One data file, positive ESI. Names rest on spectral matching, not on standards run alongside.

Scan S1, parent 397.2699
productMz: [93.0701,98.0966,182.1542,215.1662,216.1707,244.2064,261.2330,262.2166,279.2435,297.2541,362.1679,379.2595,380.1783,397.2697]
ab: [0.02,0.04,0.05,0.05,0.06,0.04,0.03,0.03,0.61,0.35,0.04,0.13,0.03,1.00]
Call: C21H37N2O5+; most likely C21H36N2O5 as [M+H]+. No structure assigned. tR 344 s.
Fragment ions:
  397.2697 C21H37N2O5+ precursor
  379.2595 C21H35N2O4+
  297.2541 C17H33N2O2+
  279.2435 C17H31N2O+
  262.2166 C17H28NO+
  261.2330 C17H29N2+
  244.2064 C17H26N+
  182.1542 C11H20NO+
  98.0966 C6H12N+

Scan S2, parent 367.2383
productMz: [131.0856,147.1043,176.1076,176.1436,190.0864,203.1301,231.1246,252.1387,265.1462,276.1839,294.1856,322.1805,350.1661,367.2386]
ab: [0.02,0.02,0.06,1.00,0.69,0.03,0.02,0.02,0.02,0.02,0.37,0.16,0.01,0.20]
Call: [M+H]+, C23H30N2O2, CCC(Cc1ccccc1)(C(=O)c1ccc(N2CCOCC2)cc1)N(C)C, 2-Benzyl-2-dimethylamino-1-(4-morpholinophenyl)-1-butanone [level 2]. tR 357 s.
Fragment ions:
  367.2386 C23H31N2O2+ precursor
  322.1805 C21H24NO2+
  294.1856 C20H24NO+
  252.1387 C17H18NO+
  190.0864 C11H12NO2+ (piece *C(=O)c1ccc(N2CCOCC2)cc1)
  176.1436 C12H18N+ (piece *C(CC)(Cc1ccccc1)N(C)C)
  176.1076 C11H14NO+
  131.0856 C10H11+

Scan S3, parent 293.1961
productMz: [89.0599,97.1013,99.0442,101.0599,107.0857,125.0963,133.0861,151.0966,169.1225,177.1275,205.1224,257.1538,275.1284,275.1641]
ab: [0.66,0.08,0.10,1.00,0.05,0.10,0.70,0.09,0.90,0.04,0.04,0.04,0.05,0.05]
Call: C14H29O6+; most likely C14H28O6 as [M+H]+. No structure assigned. tR 365 s.
Fragment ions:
  205.1224 C13H17O2+
  177.1275 C12H17O+
  151.0966 C6H15O4+
  133.0861 C6H13O3+
  125.0963 C8H13O+
  107.0857 C8H11+
  101.0599 C5H9O2+
  99.0442 C5H7O2+
  97.1013 C7H13+
  89.0599 C4H9O2+

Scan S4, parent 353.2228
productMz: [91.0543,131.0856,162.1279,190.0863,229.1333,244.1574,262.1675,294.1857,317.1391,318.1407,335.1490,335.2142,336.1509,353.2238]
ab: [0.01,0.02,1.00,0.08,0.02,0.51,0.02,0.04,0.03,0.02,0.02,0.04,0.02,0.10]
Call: Composition C22H29N2O2+; not identified further. tR 334 s.
Fragment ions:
  353.2238 C22H29N2O2+ precursor
  294.1857 C20H24NO+
  244.1574 C15H20N2O+•
  190.0863 C11H12NO2+
  162.1279 C11H16N+

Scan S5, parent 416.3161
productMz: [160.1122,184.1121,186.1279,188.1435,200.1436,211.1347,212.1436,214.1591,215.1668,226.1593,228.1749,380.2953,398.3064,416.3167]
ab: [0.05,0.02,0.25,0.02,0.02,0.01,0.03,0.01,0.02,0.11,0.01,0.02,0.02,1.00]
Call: Composition C26H42NO3+; not identified further. tR 350 s.
Fragment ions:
  416.3167 C26H42NO3+ precursor
  398.3064 C26H40NO2+
  380.2953 C26H38NO+
  228.1749 C16H22N+
  226.1593 C16H20N+
  214.1591 C15H20N+
  212.1436 C15H18N+
  200.1436 C14H18N+
  188.1435 C13H18N+
  186.1279 C13H16N+
  184.1121 C13H14N+
  160.1122 C11H14N+

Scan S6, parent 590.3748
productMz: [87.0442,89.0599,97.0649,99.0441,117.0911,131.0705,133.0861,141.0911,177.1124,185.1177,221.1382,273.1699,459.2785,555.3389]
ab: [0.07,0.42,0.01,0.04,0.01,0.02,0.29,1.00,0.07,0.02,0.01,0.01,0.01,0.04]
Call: C26H56NO13+; most likely C26H52O13 as [M+NH4]+. No structure assigned. tR 335 s.
Fragment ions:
  177.1124 C8H17O4+
  141.0911 C8H13O2+
  133.0861 C6H13O3+
  99.0441 C5H7O2+
  89.0599 C4H9O2+
  87.0442 C4H7O2+

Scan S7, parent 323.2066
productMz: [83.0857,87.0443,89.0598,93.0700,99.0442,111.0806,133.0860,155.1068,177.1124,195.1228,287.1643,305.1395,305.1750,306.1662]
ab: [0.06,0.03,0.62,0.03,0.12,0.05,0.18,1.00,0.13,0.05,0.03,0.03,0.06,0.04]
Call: C15H31O7+; most likely C15H30O7 as [M+H]+. No structure assigned. tR 323 s.
Fragment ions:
  195.1228 C8H19O5+
  177.1124 C8H17O4+
  155.1068 C9H15O2+
  133.0860 C6H13O3+
  111.0806 C7H11O+
  99.0442 C5H7O2+
  89.0598 C4H9O2+
  83.0857 C6H11+

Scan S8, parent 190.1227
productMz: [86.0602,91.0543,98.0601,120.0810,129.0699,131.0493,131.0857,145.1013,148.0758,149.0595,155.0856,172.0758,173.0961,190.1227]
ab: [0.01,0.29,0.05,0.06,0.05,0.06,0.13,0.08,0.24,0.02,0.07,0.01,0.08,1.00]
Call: C12H16NO+; most likely C12H15NO as [M+H]+. No structure assigned. tR 328 s.
Fragment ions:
  190.1227 C12H16NO+ precursor
  173.0961 C12H13O+
  155.0856 C12H11+
  148.0758 C9H10NO+
  145.1013 C11H13+
  131.0857 C10H11+
  131.0493 C9H7O+
  129.0699 C10H9+
  120.0810 C8H10N+
  98.0601 C5H8NO+
  91.0543 C7H7+

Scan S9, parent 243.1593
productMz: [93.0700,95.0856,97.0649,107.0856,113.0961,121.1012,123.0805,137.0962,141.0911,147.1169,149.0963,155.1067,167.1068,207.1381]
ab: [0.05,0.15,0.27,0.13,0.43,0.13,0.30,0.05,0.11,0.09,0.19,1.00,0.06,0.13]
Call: C13H23O4+; most likely C13H22O4 as [M+H]+. No structure assigned. tR 322 s.
Fragment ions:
  207.1381 C13H19O2+
  167.1068 C10H15O2+
  155.1067 C9H15O2+
  149.0963 C10H13O+
  147.1169 C11H15+
  141.0911 C8H13O2+
  137.0962 C9H13O+
  123.0805 C8H11O+
  113.0961 C7H13O+
  107.0856 C8H11+
  97.0649 C6H9O+
  95.0856 C7H11+
  93.0700 C7H9+

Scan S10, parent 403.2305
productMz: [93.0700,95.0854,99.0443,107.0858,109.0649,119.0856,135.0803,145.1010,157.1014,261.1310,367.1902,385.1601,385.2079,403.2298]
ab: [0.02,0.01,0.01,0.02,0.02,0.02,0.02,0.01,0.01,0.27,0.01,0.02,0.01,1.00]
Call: C18H36NaO8+; most likely C18H36O8 as [M+Na]+. No structure assigned. Another ion of the same compound would help confirm this. tR 385 s.
Fragment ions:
  403.2298 C18H36NaO8+ precursor
  261.1310 C10H22NaO6+
  157.1014 C12H13+
  145.1010 C11H13+
  135.0803 C9H11O+
  119.0856 C9H11+
  109.0649 C7H9O+
  107.0858 C8H11+
  99.0443 C5H7O2+
  95.0854 C7H11+
  93.0700 C7H9+

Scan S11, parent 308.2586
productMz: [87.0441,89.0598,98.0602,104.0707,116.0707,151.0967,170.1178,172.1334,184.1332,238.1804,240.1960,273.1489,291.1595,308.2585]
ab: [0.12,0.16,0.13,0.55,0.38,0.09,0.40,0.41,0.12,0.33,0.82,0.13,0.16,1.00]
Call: Composition C19H34NO2+; not identified further. tR 393 s.
Fragment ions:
  308.2585 C19H34NO2+ precursor
  240.1960 C14H26NO2+
  238.1804 C14H24NO2+
  184.1332 C10H18NO2+
  172.1334 C9H18NO2+
  170.1178 C9H16NO2+
  116.0707 C5H10NO2+
  104.0707 C4H10NO2+
  98.0602 C5H8NO+
  87.0441 C4H7O2+

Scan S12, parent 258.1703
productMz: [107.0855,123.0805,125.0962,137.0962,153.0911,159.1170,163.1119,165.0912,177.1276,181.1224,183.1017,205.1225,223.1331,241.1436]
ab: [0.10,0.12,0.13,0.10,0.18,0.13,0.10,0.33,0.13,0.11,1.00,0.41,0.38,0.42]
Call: C13H24NO4+; most likely C13H20O4 as [M+NH4]+. No structure assigned. tR 323 s.
Fragment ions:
  241.1436 C13H21O4+
  223.1331 C13H19O3+
  205.1225 C13H17O2+
  183.1017 C10H15O3+
  181.1224 C11H17O2+
  177.1276 C12H17O+
  165.0912 C10H13O2+
  163.1119 C11H15O+
  159.1170 C12H15+
  153.0911 C9H13O2+
  137.0962 C9H13O+
  125.0962 C8H13O+
  123.0805 C8H11O+
  107.0855 C8H11+

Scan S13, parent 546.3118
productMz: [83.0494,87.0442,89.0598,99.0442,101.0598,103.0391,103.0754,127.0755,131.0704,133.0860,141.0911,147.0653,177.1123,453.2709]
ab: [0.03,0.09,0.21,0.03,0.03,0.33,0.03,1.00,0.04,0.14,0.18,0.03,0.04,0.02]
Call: C23H48NO13+; most likely C23H44O13 as [M+NH4]+. No structure assigned. tR 315 s.
Fragment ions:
  141.0911 C8H13O2+
  133.0860 C6H13O3+
  127.0755 C7H11O2+
  103.0391 C4H7O3+
  89.0598 C4H9O2+
  87.0442 C4H7O2+

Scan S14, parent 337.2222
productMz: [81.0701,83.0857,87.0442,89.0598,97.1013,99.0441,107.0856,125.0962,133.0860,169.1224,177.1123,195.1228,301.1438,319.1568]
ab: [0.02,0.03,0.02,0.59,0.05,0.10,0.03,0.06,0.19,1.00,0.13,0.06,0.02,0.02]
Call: C16H33O7+; most likely C16H32O7 as [M+H]+. No structure assigned. tR 375 s.
Fragment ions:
  195.1228 C8H19O5+
  177.1123 C8H17O4+
  169.1224 C10H17O2+
  133.0860 C6H13O3+
  125.0962 C8H13O+
  99.0441 C5H7O2+
  97.1013 C7H13+
  89.0598 C4H9O2+

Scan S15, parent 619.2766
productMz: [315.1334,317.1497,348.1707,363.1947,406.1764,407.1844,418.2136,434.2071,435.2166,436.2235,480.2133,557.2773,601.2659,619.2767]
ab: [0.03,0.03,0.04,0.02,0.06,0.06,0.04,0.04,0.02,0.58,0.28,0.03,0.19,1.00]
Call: C33H39N4O8+; most likely C33H38N4O8 as [M+H]+. No structure assigned. Likely class: Tetrapyrroles and derivatives. tR 368 s.
Fragment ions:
  619.2767 C33H39N4O8+ precursor
  601.2659 C33H37N4O7+
  557.2773 C32H37N4O5+
  480.2133 C26H30N3O6+
  436.2235 C25H30N3O4+
  434.2071 C25H28N3O4+
  418.2136 C25H28N3O3+
  407.1844 C23H25N3O4+•
  406.1764 C23H24N3O4+
  348.1707 C21H22N3O2+
  317.1497 C17H21N2O4+
  315.1334 C17H19N2O4+

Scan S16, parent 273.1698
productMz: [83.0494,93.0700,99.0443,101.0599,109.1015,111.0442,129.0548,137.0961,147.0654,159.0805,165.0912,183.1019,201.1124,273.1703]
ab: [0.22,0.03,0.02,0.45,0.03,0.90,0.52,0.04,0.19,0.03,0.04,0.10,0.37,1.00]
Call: Composition C14H25O5+; not identified further. tR 350 s.
Fragment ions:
  273.1703 C14H25O5+ precursor
  201.1124 C10H17O4+
  183.1019 C10H15O3+
  147.0654 C6H11O4+
  137.0961 C9H13O+
  129.0548 C6H9O3+
  111.0442 C6H7O2+
  101.0599 C5H9O2+
  83.0494 C5H7O+

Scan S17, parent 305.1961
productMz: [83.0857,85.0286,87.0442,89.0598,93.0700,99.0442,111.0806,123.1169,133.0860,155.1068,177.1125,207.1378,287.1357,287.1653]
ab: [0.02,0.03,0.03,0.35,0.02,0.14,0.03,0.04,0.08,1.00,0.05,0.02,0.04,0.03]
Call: C15H29O6+; most likely C15H28O6 as [M+H]+. No structure assigned. tR 324 s.
Fragment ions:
  177.1125 C8H17O4+
  155.1068 C9H15O2+
  133.0860 C6H13O3+
  99.0442 C5H7O2+
  89.0598 C4H9O2+

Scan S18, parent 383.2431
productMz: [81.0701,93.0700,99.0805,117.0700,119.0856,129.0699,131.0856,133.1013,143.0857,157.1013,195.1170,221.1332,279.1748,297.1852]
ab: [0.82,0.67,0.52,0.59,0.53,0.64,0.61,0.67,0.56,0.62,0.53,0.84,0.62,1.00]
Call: C21H35O6+; most likely C21H34O6 as [M+H]+. No structure assigned. tR 384 s.
Possible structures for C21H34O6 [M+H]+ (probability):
  0.10 COC(=O)CCCC=CCC1C(O)CC(O)C1C=CC(O)CCCC(C)=O
  0.90 not listed
Fragment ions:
  297.1852 C20H25O2+
  279.1748 C20H23O+
  195.1170 C15H15+
  157.1013 C12H13+
  143.0857 C11H11+
  133.1013 C10H13+
  131.0856 C10H11+
  129.0699 C10H9+
  119.0856 C9H11+
  117.0700 C9H9+
  99.0805 C6H11O+
  93.0700 C7H9+
  81.0701 C6H9+

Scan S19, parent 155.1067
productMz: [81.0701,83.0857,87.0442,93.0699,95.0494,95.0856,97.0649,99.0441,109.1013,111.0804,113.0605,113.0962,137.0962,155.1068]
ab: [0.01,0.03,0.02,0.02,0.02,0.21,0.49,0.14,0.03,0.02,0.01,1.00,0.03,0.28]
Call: Composition C9H15O2+; not identified further. Co-elutes with S17, which gives this ion as a fragment: possibly formed in the source. tR 323 s.
Fragment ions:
  155.1068 C9H15O2+ precursor
  113.0962 C7H13O+
  99.0441 C5H7O2+
  97.0649 C6H9O+
  95.0856 C7H11+

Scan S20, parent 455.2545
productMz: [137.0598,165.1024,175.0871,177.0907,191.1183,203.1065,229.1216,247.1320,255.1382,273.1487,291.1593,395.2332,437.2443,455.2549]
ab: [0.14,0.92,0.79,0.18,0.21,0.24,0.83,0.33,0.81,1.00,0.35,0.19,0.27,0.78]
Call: Composition C26H35N2O5+; not identified further. tR 338 s.
Fragment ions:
  455.2549 C26H35N2O5+ precursor
  437.2443 C26H33N2O4+
  395.2332 C24H31N2O3+
  291.1593 C17H23O4+
  273.1487 C17H21O3+
  255.1382 C17H19O2+
  229.1216 C15H17O2+
  203.1065 C13H15O2+
  191.1183 C11H15N2O+
  175.0871 C10H11N2O+
  165.1024 C9H13N2O+
  137.0598 C8H9O2+

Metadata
Source given for the study: Ocean Environmental Samples
MS platform: Q Exactive
Method: Q Exactive
Title: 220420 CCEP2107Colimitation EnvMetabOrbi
